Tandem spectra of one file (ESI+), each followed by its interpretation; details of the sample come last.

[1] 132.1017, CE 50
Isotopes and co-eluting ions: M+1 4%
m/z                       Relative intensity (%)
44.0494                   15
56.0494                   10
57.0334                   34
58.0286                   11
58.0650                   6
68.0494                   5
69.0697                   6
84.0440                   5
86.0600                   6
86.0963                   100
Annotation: Ion formula C6H14NO2+; adduct and structure open. Class: Carboxylic acids and derivatives. Estimated probability 1.00. RT = 170 s.
Peak formulas, by exact mass: 44.0494 C2H6N+ (loss of C4H8O2); 56.0494 C3H6N+ (loss of C3H8O2); 57.0334 C3H5O+ (loss of C3H9NO); 58.0286 C2H4NO+ (loss of C4H10O); 58.0650 C3H8N+ (loss of C3H6O2); 68.0494 C4H6N+ (loss of C2H8O2); 69.0697 C5H9+ (loss of CH5NO2); 84.0440 C4H6NO+ (loss of C2H8O); 86.0600 C4H8NO+ (loss of C2H6O); 86.0963 C5H12N+ (loss of CH2O2)

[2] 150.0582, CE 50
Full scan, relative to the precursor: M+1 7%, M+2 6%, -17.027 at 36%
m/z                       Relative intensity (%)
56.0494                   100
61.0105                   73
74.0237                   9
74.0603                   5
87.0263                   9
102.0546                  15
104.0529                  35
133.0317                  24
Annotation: Neutral formula C5H11NO2S ([M+H]+); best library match Methionine, SMILES CSCCC(N)C(=O)O. Compound class: Organic acids and derivatives > Carboxylic acids and derivatives. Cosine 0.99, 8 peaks. RT = 172 s.
Peak formulas, by exact mass: 56.0494 C3H6N+ (loss of C2H6O2S); 61.0105 C2H5S+ (loss of C3H7NO2); 74.0237 C2H4NO2+ (loss of C3H8S); 74.0603 C3H8NO+ (loss of C2H4OS); 87.0263 C4H7S+ (loss of CH5NO2); 102.0546 C4H8NO2+ (loss of CH4S); 104.0529 C4H10NS+ (loss of CH2O2); 133.0317 C5H9O2S+ (loss of NH3)

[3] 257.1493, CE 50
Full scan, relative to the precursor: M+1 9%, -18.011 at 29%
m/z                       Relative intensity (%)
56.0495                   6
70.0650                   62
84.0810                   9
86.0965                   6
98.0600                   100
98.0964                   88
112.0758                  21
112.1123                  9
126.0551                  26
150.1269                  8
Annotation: C12H21N2O4+; most likely C12H20N2O4 as [M+H]+. No structure assigned. Class: Carboxylic acids and derivatives. Estimated probability 0.75. RT = 172 s.
Chance of each structure for C12H20N2O4 [M+H]+: CCC(C)C(NC(=O)CN1CCCC1=O)C(=O)O: 10%; CC(C)CC(NC(=O)C1CCCN1C=O)C(=O)O (in silico): 6%; CCC(C)C(NC(=O)C1CCCN1C=O)C(=O)O (in silico): 5%; CC(C)CC(NC(=O)CN1CCCC1=O)C(=O)O: 3%; other: 76%
Peak formulas, by exact mass: 56.0495 C3H6N+; 70.0650 C4H8N+; 84.0810 C5H10N+; 86.0965 C5H12N+; 98.0600 C5H8NO+; 98.0964 C6H12N+; 112.0758 C6H10NO+; 112.1123 C7H14N+; 126.0551 C6H8NO2+; 150.1269 C10H16N+

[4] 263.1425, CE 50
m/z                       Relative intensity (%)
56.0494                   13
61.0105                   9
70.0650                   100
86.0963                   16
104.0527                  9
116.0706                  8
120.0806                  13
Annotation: C11H23N2O3S+; most likely C11H22N2O3S as [M+H]+. No structure assigned. Class: Carboxylic acids and derivatives. Estimated probability 0.99. RT = 172 s.
Chance of each structure for C11H22N2O3S [M+H]+: methionylisoleucine, CCC(C)C(NC(=O)C(N)CCSC)C(=O)O: 42%; other: 58%
Peak formulas, by exact mass: 56.0494 C3H6N+; 61.0105 C2H5S+; 70.0650 C4H8N+; 86.0963 C5H12N+; 104.0527 C4H10NS+; 116.0706 C5H10NO2+; 120.0806 C8H10N+

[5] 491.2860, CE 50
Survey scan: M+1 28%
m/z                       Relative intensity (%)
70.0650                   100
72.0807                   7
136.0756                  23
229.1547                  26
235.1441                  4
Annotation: Ion formula C25H39N4O6+; adduct and structure open. Estimated probability 1.00. RT = 170 s.
Peak formulas, by exact mass: 70.0650 C4H8N+; 72.0807 C4H10N+; 136.0756 C8H10NO+; 229.1547 C11H21N2O3+

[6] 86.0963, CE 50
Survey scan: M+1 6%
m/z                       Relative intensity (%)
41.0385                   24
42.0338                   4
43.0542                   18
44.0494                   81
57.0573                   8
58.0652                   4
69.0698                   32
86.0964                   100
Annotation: Ion formula C5H12N+; adduct and structure open. Estimated probability 1.00. RT = 169 s.
Peak formulas, by exact mass: 41.0385 C3H5+ (loss of C2H7N); 42.0338 C2H4N+ (loss of C3H8); 43.0542 C3H7+ (loss of C2H5N); 44.0494 C2H6N+ (loss of C3H6); 58.0652 C3H8N+ (loss of C2H4); 69.0698 C5H9+ (loss of NH3); 86.0964 C5H12N+ (precursor)

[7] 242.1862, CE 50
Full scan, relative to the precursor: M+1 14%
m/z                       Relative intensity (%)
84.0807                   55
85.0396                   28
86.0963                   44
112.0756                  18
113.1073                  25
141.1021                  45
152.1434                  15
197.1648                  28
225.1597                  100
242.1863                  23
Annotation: C12H24N3O2+; most likely C12H23N3O2 as [M+H]+. No structure assigned. Estimated probability 0.74. RT = 169 s.
Chance of each structure for C12H23N3O2 [M+H]+: 3-(4-aminobutyl)-6-(2-methylpropyl)piperazine-2,5-dione, CC(C)CC1NC(=O)C(CCCCN)NC1=O: 34%; 3-(4-aminobutyl)-6-[(2S)-butan-2-yl]piperazine-2,5-dione, CCC(C)C1NC(=O)C(CCCCN)NC1=O (in silico): 12%; other: 54%
Peak formulas, by exact mass: 84.0807 C5H10N+; 85.0396 C3H5N2O+; 86.0963 C5H12N+; 112.0756 C6H10NO+; 113.1073 C6H13N2+; 141.1021 C7H13N2O+; 152.1434 C10H18N+ (loss of C2H6N2O2); 197.1648 C11H21N2O+ (loss of CH3NO); 225.1597 C12H21N2O2+ (loss of NH3); 242.1863 C12H24N3O2+ (precursor)

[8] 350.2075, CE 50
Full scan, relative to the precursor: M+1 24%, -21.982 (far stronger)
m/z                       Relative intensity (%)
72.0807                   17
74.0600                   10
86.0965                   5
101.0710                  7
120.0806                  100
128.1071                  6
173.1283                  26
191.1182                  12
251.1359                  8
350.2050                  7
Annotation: C18H28N3O4+; most likely C18H27N3O4 as [M+H]+. No structure assigned. Estimated probability 0.99. RT = 172 s.
Chance of each structure for C18H27N3O4 [M+H]+: Ala-Phe-Leu, CC(C)CC(NC(=O)C(Cc1ccccc1)NC(=O)C(C)N)C(=O)O: 11%; Ala-Phe-Ile, CCC(C)C(NC(=O)C(Cc1ccccc1)NC(=O)C(C)N)C(=O)O: 6%; other: 83%
Peak formulas, by exact mass: 72.0807 C4H10N+; 74.0600 C3H8NO+; 86.0965 C5H12N+; 101.0710 C4H9N2O+; 120.0806 C8H10N+; 128.1071 C7H14NO+; 173.1283 C8H17N2O2+; 191.1182 C11H15N2O+; 350.2050 C18H28N3O4+ (precursor)

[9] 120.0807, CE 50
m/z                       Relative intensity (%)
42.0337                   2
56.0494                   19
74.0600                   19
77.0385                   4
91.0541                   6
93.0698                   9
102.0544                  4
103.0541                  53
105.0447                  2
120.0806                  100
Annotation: Ion formula C8H10N+; adduct and structure open. Estimated probability 1.00. RT = 169 s.
Peak formulas, by exact mass: 56.0494 C3H6N+ (loss of C5H4); 77.0385 C6H5+ (loss of C2H5N); 91.0541 C7H7+ (loss of CH3N); 93.0698 C7H9+ (loss of HCN); 103.0541 C8H7+ (loss of NH3); 120.0806 C8H10N+ (precursor)

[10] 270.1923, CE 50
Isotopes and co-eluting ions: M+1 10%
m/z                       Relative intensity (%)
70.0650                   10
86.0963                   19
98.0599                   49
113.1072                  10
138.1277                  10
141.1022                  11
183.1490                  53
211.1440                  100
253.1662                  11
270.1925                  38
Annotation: C12H24N5O2+; most likely C12H23N5O2 as [M+H]+. No structure assigned. Class: Carboxylic acids and derivatives. Estimated probability 0.98. RT = 169 s.
Chance of each structure for C12H23N5O2 [M+H]+: cyclo(L-Leu-Arg), CC(C)CC1NC(=O)C(CCCNC(=N)N)NC1=O: 44%; CCC(C)C1NC(=O)C(CCCNC(=N)N)NC1=O (in silico): 7%; other: 49%
Peak formulas, by exact mass: 70.0650 C4H8N+; 86.0963 C5H12N+; 98.0599 C5H8NO+; 113.1072 C6H13N2+; 138.1277 C9H16N+; 141.1022 C7H13N2O+; 183.1490 C10H19N2O+ (loss of C2H5N3O); 211.1440 C11H19N2O2+ (loss of CH5N3); 253.1662 C12H21N4O2+ (loss of NH3); 270.1925 C12H24N5O2+ (precursor)

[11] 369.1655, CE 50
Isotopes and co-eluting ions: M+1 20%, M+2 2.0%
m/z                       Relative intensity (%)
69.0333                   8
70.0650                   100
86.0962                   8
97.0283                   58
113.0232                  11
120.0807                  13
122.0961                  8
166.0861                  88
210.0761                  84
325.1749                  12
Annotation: C17H25N2O7+; most likely C17H24N2O7 as [M+H]+. No structure assigned. Class: Carboxylic acids and derivatives. Estimated probability 0.94. RT = 172 s.
Peak formulas, by exact mass: 69.0333 C4H5O+; 70.0650 C4H8N+; 86.0962 C5H12N+; 97.0283 C5H5O2+; 113.0232 C5H5O3+; 120.0807 C8H10N+; 122.0961 C8H12N+; 166.0861 C9H12NO2+; 210.0761 C10H12NO4+; 325.1749 C16H25N2O5+ (loss of CO2)

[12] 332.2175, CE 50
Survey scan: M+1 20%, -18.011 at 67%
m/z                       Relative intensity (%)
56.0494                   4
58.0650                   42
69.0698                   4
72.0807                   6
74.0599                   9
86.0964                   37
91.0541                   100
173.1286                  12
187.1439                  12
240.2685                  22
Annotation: C15H30N3O5+; most likely C15H29N3O5 as [M+H]+. No structure assigned. Estimated probability 0.97. RT = 173 s.
Chance of each structure for C15H29N3O5 [M+H]+: Ile-Thr-Val, CCC(C)C(N)C(=O)NC(C(=O)NC(C(=O)O)C(C)C)C(C)O: 50%; Leu-Thr-Val, CC(C)CC(N)C(=O)NC(C(=O)NC(C(=O)O)C(C)C)C(C)O: 8%; other: 42%
Peak formulas, by exact mass: 58.0650 C3H8N+; 72.0807 C4H10N+; 74.0599 C3H8NO+; 86.0964 C5H12N+; 91.0541 C7H7+; 173.1286 C8H17N2O2+; 187.1439 C9H19N2O2+

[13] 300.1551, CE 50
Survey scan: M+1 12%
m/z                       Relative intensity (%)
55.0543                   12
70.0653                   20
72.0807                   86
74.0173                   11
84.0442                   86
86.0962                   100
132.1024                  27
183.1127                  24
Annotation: C13H22N3O5+; most likely C13H21N3O5 as [M+H]+. No structure assigned. Estimated probability 0.73. RT = 172 s.
Peak formulas, by exact mass: 55.0543 C4H7+; 70.0653 C4H8N+; 72.0807 C4H10N+; 84.0442 C4H6NO+; 86.0962 C5H12N+; 132.1024 C6H14NO2+; 183.1127 C9H15N2O2+

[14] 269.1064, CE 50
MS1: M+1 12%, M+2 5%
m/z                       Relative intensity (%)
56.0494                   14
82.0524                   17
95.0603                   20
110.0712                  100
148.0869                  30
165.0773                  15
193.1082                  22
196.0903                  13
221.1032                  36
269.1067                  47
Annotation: C11H17N4O2S+; most likely C11H16N4O2S as [M+H]+. No structure assigned. Class: Carboxylic acids and derivatives. Estimated probability 0.97. RT = 173 s.
Chance of each structure for C11H16N4O2S [M+H]+: CSCCC1NC(=O)C(Cc2cnc[nH]2)NC1=O (in silico): 17%; other: 83%
Peak formulas, by exact mass: 56.0494 C3H6N+; 95.0603 C5H7N2+; 110.0712 C5H8N3+; 148.0869 C8H10N3+; 165.0773 C7H9N4O+; 193.1082 C9H13N4O+ (loss of C2H4OS); 196.0903 C9H14N3S+ (loss of C2H3NO2); 221.1032 C10H13N4O2+ (loss of CH4S); 269.1067 C11H17N4O2S+ (precursor)

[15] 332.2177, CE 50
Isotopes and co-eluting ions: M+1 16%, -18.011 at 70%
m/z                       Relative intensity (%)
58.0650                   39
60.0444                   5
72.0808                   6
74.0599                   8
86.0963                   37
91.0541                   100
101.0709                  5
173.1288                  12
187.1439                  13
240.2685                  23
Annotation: C15H30N3O5+; most likely C15H29N3O5 as [M+H]+. No structure assigned. Estimated probability 0.97. RT = 169 s.
Chance of each structure for C15H29N3O5 [M+H]+: Ile-Thr-Val, CCC(C)C(N)C(=O)NC(C(=O)NC(C(=O)O)C(C)C)C(C)O: 50%; Leu-Thr-Val, CC(C)CC(N)C(=O)NC(C(=O)NC(C(=O)O)C(C)C)C(C)O: 8%; other: 42%
Peak formulas, by exact mass: 58.0650 C3H8N+; 60.0444 C2H6NO+; 72.0808 C4H10N+; 74.0599 C3H8NO+; 86.0963 C5H12N+; 91.0541 C7H7+; 101.0709 C4H9N2O+; 173.1288 C8H17N2O2+; 187.1439 C9H19N2O2+

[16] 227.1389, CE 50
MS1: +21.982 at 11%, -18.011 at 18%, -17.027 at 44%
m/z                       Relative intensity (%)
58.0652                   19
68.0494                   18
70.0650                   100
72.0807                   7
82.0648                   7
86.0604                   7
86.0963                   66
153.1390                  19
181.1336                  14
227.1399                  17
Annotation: C11H19N2O3+; most likely C11H18N2O3 as [M+H]+. No structure assigned. Class: Carboxylic acids and derivatives. Estimated probability 0.90. RT = 169 s.
Chance of each structure for C11H18N2O3 [M+H]+: CCC(C)C1NC(=O)C2C(O)CCN2C1=O: 8%; CCC(C)C1NC(=O)C2CCC(O)N2C1=O: 5%; cyclo(2-Hydroxy-Pro-Leu), CC(C)CC1NC(=O)C2(O)CCCN2C1=O: 4%; Staphyloamide A, CCC(C)C1NC(=O)C2(O)CCCN2C1=O: 4%; CC(C)CC1NC(=O)C2C(O)CCN2C1=O: 3%; other: 76%
Peak formulas, by exact mass: 58.0652 C3H8N+; 68.0494 C4H6N+; 70.0650 C4H8N+; 72.0807 C4H10N+; 82.0648 C5H8N+; 86.0604 C4H8NO+; 86.0963 C5H12N+; 153.1390 C9H17N2+ (loss of C2H2O3); 181.1336 C10H17N2O+ (loss of CH2O2); 227.1399 C11H19N2O3+ (precursor)

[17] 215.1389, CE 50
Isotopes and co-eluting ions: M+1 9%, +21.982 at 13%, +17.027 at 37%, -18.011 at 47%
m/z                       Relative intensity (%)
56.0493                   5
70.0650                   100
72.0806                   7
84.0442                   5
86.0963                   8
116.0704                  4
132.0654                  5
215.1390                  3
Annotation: Formula C10H18N2O3, ion [M+H]+. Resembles H-Pro-Val-OH (CC(C)C(NC(=O)C1CCCN1)C(=O)O) but not peak for peak; possibly an isomer. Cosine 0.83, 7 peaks. RT = 171 s.
Peak formulas, by exact mass: 70.0650 C4H8N+; 72.0806 C4H10N+; 84.0442 C4H6NO+; 86.0963 C5H12N+; 116.0704 C5H10NO2+ (loss of C5H9NO); 215.1390 C10H19N2O3+ (precursor)

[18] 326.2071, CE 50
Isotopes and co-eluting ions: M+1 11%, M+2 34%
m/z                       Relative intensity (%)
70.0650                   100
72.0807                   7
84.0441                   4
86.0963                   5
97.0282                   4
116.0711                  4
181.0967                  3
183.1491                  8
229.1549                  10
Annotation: C16H28N3O4+; most likely C16H27N3O4 as [M+H]+. No structure assigned. Estimated probability 0.98. RT = 174 s.
Chance of each structure for C16H27N3O4 [M+H]+: Pro-Ile-Pro, CCC(C)C(NC(=O)C1CCCN1)C(=O)N1CCCC1C(=O)O: 15%; Ile-Pro-Pro, CCC(C)C(N)C(=O)N1CCCC1C(=O)N1CCCC1C(=O)O: 8%; Pro-Leu-Pro, CC(C)CC(NC(=O)C1CCCN1)C(=O)N1CCCC1C(=O)O: 7%; other: 70%
Peak formulas, by exact mass: 70.0650 C4H8N+; 72.0807 C4H10N+; 86.0963 C5H12N+; 97.0282 C5H5O2+; 116.0711 C5H10NO2+; 183.1491 C10H19N2O+; 229.1549 C11H21N2O3+ (loss of C5H7NO)

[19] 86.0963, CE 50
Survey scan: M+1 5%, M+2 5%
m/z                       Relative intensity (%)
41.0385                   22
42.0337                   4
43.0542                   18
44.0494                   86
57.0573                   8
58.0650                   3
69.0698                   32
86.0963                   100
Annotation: Ion formula C5H12N+; adduct and structure open. Estimated probability 1.00. RT = 173 s.
Peak formulas, by exact mass: 41.0385 C3H5+ (loss of C2H7N); 42.0337 C2H4N+ (loss of C3H8); 43.0542 C3H7+ (loss of C2H5N); 44.0494 C2H6N+ (loss of C3H6); 69.0698 C5H9+ (loss of NH3); 86.0963 C5H12N+ (precursor)

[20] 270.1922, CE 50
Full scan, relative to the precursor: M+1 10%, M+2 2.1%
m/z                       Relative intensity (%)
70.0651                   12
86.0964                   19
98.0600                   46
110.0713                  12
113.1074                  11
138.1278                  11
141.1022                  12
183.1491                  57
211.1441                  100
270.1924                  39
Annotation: C12H24N5O2+; most likely C12H23N5O2 as [M+H]+. No structure assigned. Class: Carboxylic acids and derivatives. Estimated probability 0.98. RT = 173 s.
Chance of each structure for C12H23N5O2 [M+H]+: cyclo(L-Leu-Arg), CC(C)CC1NC(=O)C(CCCNC(=N)N)NC1=O: 44%; CCC(C)C1NC(=O)C(CCCNC(=N)N)NC1=O (in silico): 7%; other: 49%
Peak formulas, by exact mass: 70.0651 C4H8N+; 86.0964 C5H12N+; 98.0600 C5H8NO+; 110.0713 C5H8N3+; 113.1074 C6H13N2+; 138.1278 C9H16N+; 141.1022 C7H13N2O+; 183.1491 C10H19N2O+ (loss of C2H5N3O); 211.1441 C11H19N2O2+ (loss of CH5N3); 270.1924 C12H24N5O2+ (precursor)

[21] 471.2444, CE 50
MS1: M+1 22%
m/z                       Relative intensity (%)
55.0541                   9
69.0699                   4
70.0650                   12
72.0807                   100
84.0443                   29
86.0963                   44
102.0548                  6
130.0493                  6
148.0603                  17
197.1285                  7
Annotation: Ion formula C21H35N4O8+; adduct and structure open. Estimated probability 0.90. RT = 170 s.
Peak formulas, by exact mass: 55.0541 C4H7+; 70.0650 C4H8N+; 72.0807 C4H10N+; 84.0443 C4H6NO+; 86.0963 C5H12N+; 102.0548 C4H8NO2+; 130.0493 C5H8NO3+; 148.0603 C5H10NO4+; 197.1285 C10H17N2O2+

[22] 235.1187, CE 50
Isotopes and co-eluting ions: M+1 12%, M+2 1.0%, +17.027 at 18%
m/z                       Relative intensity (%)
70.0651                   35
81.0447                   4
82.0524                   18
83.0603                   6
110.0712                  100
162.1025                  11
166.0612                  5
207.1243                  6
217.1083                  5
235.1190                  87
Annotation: Level 2: Cyclo(his-pro) | C11H14N4O2 | [M+H]+ | O=C1NC(Cc2cnc[nH]2)C(=O)N2CCCC12 A positional isomer or stereoisomer could give the same spectrum. RT = 171 s.
Peak formulas, by exact mass: 70.0651 C4H8N+; 81.0447 C4H5N2+; 83.0603 C4H7N2+; 110.0712 C5H8N3+; 162.1025 C9H12N3+ (loss of C2H3NO2); 166.0612 C7H8N3O2+ (loss of C4H7N); 207.1243 C10H15N4O+ (loss of CO); 217.1083 C11H13N4O+ (loss of H2O); 235.1190 C11H15N4O2+ (precursor)

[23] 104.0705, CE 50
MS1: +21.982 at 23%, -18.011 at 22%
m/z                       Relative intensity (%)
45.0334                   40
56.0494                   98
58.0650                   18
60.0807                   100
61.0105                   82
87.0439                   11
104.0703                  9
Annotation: C4H10NO2+; most likely C4H9NO2 as [M+H]+. No structure assigned. Estimated probability 0.99. RT = 172 s.
Peak formulas, by exact mass: 45.0334 C2H5O+ (loss of C2H5NO); 56.0494 C3H6N+ (loss of CH4O2); 58.0650 C3H8N+ (loss of CH2O2); 60.0807 C3H10N+ (loss of CO2); 87.0439 C4H7O2+ (loss of NH3); 104.0703 C4H10NO2+ (precursor)

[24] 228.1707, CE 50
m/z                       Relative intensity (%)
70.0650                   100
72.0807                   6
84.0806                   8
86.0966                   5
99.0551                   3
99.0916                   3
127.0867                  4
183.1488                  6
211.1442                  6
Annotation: Ion formula C11H22N3O2+; adduct and structure open. Estimated probability 0.99. RT = 169 s.
Chance of each structure for C11H21N3O2 [M+H]+: CC(C)CC1NC(=O)C(CCCN)NC1=O (in silico): 7%; 3-(4-aminobutyl)-6-propan-2-ylpiperazine-2,5-dione, CC(C)C1NC(=O)C(CCCCN)NC1=O (in silico): 4%; other: 89%
Peak formulas, by exact mass: 70.0650 C4H8N+; 72.0807 C4H10N+; 84.0806 C5H10N+; 86.0966 C5H12N+; 183.1488 C10H19N2O+ (loss of CH3NO); 211.1442 C11H19N2O2+ (loss of NH3)

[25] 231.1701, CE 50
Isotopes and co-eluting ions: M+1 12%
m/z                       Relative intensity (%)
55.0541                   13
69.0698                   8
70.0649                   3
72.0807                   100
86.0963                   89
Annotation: Neutral formula C11H22N2O3 ([M+H]+); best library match ValylIsoleucine, SMILES CCC(C)C(NC(=O)C(N)C(C)C)C(=O)O. Regioisomers cannot be ruled out by MS2. Class: Organic acids and derivatives / Carboxylic acids and derivatives. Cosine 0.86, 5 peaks. RT = 171 s.
Peak formulas, by exact mass: 55.0541 C4H7+; 70.0649 C4H8N+; 72.0807 C4H10N+; 86.0963 C5H12N+

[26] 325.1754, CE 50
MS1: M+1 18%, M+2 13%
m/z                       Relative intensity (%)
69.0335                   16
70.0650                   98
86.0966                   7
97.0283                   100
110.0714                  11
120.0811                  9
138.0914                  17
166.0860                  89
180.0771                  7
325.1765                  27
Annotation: C16H25N2O5+; most likely C16H24N2O5 as [M+H]+. No structure assigned. Estimated probability 0.78. RT = 171 s.
Peak formulas, by exact mass: 69.0335 C4H5O+; 70.0650 C4H8N+; 86.0966 C5H12N+; 97.0283 C5H5O2+; 120.0811 C8H10N+; 138.0914 C8H12NO+; 166.0860 C9H12NO2+; 325.1765 C16H25N2O5+ (precursor)

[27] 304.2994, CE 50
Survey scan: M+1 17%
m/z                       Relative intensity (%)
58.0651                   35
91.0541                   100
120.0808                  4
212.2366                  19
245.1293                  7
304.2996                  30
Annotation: Ion formula C21H38N+; adduct and structure open. Class: Benzene and substituted derivatives. Estimated probability 1.00. RT = 174 s.
Peak formulas, by exact mass: 58.0651 C3H8N+; 91.0541 C7H7+; 120.0808 C8H10N+; 212.2366 C14H30N+ (loss of C7H8); 304.2996 C21H38N+ (precursor)

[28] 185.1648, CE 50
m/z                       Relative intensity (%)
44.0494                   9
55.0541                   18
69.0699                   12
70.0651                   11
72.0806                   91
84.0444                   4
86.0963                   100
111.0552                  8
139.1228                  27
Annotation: Ion formula C10H21N2O+; adduct and structure open. Class: Carboxylic acids and derivatives. Estimated probability 1.00. RT = 173 s.
Peak formulas, by exact mass: 44.0494 C2H6N+; 55.0541 C4H7+; 69.0699 C5H9+; 70.0651 C4H8N+; 72.0806 C4H10N+; 86.0963 C5H12N+ (loss of C5H9NO); 139.1228 C8H15N2+ (loss of C2H6O)

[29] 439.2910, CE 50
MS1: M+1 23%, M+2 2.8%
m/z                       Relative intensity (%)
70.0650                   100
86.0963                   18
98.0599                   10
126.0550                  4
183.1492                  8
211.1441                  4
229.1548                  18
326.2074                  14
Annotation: C22H39N4O5+; most likely C22H38N4O5 as [M+H]+. No structure assigned. Estimated probability 1.00. RT = 173 s.
Chance of each structure for C22H38N4O5 [M+H]+: CC(C)CC(N)C(=O)N1CCCC1C(=O)N1CCCC1C(=O)NC(CC(C)C)C(=O)O: 4%; CCC(C)C(NC(=O)C1CCCN1C(=O)C1CCCN1C(=O)C(N)CC(C)C)C(=O)O (in silico): 4%; CCC(C)C(N)C(=O)N1CCCC1C(=O)N1CCCC1C(=O)NC(C(=O)O)C(C)CC (in silico): 3%; CCC(C)C(N)C(=O)N1CCCC1C(=O)N1CCCC1C(=O)NC(CC(C)C)C(=O)O (in silico): 3%; other: 86%
Peak formulas, by exact mass: 70.0650 C4H8N+; 86.0963 C5H12N+; 98.0599 C5H8NO+; 126.0550 C6H8NO2+; 183.1492 C10H19N2O+; 229.1548 C11H21N2O3+; 326.2074 C16H28N3O4+

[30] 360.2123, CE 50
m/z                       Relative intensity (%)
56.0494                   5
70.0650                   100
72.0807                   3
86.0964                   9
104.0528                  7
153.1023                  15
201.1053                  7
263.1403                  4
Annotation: C16H30N3O6+; most likely C16H29N3O6 as [M+H]+. No structure assigned. Estimated probability 0.90. RT = 174 s.
Peak formulas, by exact mass: 56.0494 C3H6N+; 70.0650 C4H8N+; 86.0964 C5H12N+; 153.1023 C8H13N2O+

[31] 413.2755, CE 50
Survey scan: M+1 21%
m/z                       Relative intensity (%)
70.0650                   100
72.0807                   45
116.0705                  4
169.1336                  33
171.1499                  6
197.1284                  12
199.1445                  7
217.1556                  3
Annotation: C20H37N4O5+; most likely C20H36N4O5 as [M+H]+. No structure assigned. Class: Polypeptides. Estimated probability 1.00. RT = 168 s.
Chance of each structure for C20H36N4O5 [M+H]+: CC(C)C(NC(=O)C(NC(=O)C(NC(=O)C1CCCN1)C(C)C)C(C)C)C(=O)O (in silico): 20%; other: 80%
Peak formulas, by exact mass: 70.0650 C4H8N+; 72.0807 C4H10N+; 169.1336 C9H17N2O+; 171.1499 C9H19N2O+; 197.1284 C10H17N2O2+; 199.1445 C10H19N2O2+

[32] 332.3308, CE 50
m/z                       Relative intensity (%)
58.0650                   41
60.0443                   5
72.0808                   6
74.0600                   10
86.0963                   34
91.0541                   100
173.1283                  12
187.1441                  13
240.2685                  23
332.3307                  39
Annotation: C23H42N+; most likely C23H42N as [M]+. No structure assigned. Estimated probability 0.95. RT = 170 s.
Chance of each structure for C23H42N [M]+: benzyl-dodecyl-diethylazanium, CCCCCCCCCCCC[N+](CC)(CC)Cc1ccccc1: 23%; Benzyl-dimethyl-tetradecylammonium, CCCCCCCCCCCCCC[N+](C)(C)Cc1ccccc1: 7%; other: 70%
Peak formulas, by exact mass: 58.0650 C3H8N+; 72.0808 C4H10N+; 86.0963 C5H12N+; 91.0541 C7H7+; 240.2685 C16H34N+ (loss of C7H8); 332.3307 C23H42N+ (precursor)

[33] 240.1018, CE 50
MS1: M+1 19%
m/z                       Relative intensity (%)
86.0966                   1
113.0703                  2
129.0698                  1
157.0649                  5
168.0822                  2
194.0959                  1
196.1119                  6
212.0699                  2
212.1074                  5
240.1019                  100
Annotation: Ion formula C15H14NO2+; adduct and structure open. Estimated probability 0.99. RT = 169 s.
Peak formulas, by exact mass: 129.0698 C10H9+; 157.0649 C11H9O+ (loss of C4H5NO); 194.0959 C14H12N+ (loss of CH2O2); 196.1119 C14H14N+ (loss of CO2); 212.0699 C13H10NO2+ (loss of C2H4); 212.1074 C14H14NO+ (loss of CO); 240.1019 C15H14NO2+ (precursor)

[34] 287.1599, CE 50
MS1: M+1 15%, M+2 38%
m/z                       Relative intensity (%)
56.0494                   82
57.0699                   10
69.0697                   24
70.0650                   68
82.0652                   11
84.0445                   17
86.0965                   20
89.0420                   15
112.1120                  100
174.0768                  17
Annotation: Ion formula C13H23N2O5+; adduct and structure open. Class: Carboxylic acids and derivatives. Estimated probability 0.92. RT = 173 s.
Peak formulas, by exact mass: 56.0494 C3H6N+; 57.0699 C4H9+; 69.0697 C5H9+; 70.0650 C4H8N+; 82.0652 C5H8N+; 84.0445 C4H6NO+; 86.0965 C5H12N+; 112.1120 C7H14N+; 174.0768 C7H12NO4+

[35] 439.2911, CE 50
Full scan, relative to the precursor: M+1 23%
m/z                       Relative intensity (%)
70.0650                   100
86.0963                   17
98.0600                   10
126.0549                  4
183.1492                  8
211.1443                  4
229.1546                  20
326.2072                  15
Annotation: C22H39N4O5+; most likely C22H38N4O5 as [M+H]+. No structure assigned. Class: Polypeptides. Estimated probability 1.00. RT = 169 s.
Chance of each structure for C22H38N4O5 [M+H]+: CC(C)CC(N)C(=O)N1CCCC1C(=O)N1CCCC1C(=O)NC(CC(C)C)C(=O)O: 4%; CCC(C)C(NC(=O)C1CCCN1C(=O)C1CCCN1C(=O)C(N)CC(C)C)C(=O)O (in silico): 4%; CCC(C)C(N)C(=O)N1CCCC1C(=O)N1CCCC1C(=O)NC(C(=O)O)C(C)CC (in silico): 3%; CCC(C)C(N)C(=O)N1CCCC1C(=O)N1CCCC1C(=O)NC(CC(C)C)C(=O)O (in silico): 3%; other: 86%
Peak formulas, by exact mass: 70.0650 C4H8N+; 86.0963 C5H12N+; 98.0600 C5H8NO+; 183.1492 C10H19N2O+; 229.1546 C11H21N2O3+; 326.2072 C16H28N3O4+

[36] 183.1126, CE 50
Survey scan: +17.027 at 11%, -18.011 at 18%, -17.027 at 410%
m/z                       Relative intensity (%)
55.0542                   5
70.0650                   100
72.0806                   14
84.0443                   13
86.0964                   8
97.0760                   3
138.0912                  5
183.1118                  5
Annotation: Ion formula C9H15N2O2+; adduct and structure open. Estimated probability 0.97. RT = 168 s.
Peak formulas, by exact mass: 55.0542 C4H7+; 70.0650 C4H8N+; 72.0806 C4H10N+; 84.0443 C4H6NO+ (loss of C5H9NO); 86.0964 C5H12N+ (loss of C4H3NO2); 138.0912 C8H12NO+ (loss of CH3NO); 183.1118 C9H15N2O2+ (precursor)

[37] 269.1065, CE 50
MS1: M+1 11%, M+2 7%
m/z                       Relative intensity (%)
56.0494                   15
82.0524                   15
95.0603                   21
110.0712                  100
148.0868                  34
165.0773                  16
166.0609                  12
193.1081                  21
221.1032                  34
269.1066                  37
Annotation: C11H17N4O2S+; most likely C11H16N4O2S as [M+H]+. No structure assigned. Class: Carboxylic acids and derivatives. Estimated probability 0.97. RT = 169 s.
Chance of each structure for C11H16N4O2S [M+H]+: CSCCC1NC(=O)C(Cc2cnc[nH]2)NC1=O (in silico): 17%; other: 83%
Peak formulas, by exact mass: 56.0494 C3H6N+; 95.0603 C5H7N2+; 110.0712 C5H8N3+; 148.0868 C8H10N3+; 165.0773 C7H9N4O+; 166.0609 C7H8N3O2+; 193.1081 C9H13N4O+ (loss of C2H4OS); 221.1032 C10H13N4O2+ (loss of CH4S); 269.1066 C11H17N4O2S+ (precursor)

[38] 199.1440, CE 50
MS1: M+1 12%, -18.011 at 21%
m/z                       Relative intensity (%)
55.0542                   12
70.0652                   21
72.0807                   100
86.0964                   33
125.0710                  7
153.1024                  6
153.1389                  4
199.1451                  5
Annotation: Ion formula C10H19N2O2+; adduct and structure open. Estimated probability 1.00. RT = 172 s.
Peak formulas, by exact mass: 55.0542 C4H7+; 70.0652 C4H8N+; 72.0807 C4H10N+; 86.0964 C5H12N+; 125.0710 C6H9N2O+ (loss of C4H10O); 153.1024 C8H13N2O+ (loss of C2H6O); 153.1389 C9H17N2+ (loss of CH2O2); 199.1451 C10H19N2O2+ (precursor)

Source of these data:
Organism: Escherichia coli
Instrument: Thermo Orbitrap Exploris 240
Dose: 4x MIC
Strain: clinical isolate
Time: 4 h
Material: culture supernatant
Dataset: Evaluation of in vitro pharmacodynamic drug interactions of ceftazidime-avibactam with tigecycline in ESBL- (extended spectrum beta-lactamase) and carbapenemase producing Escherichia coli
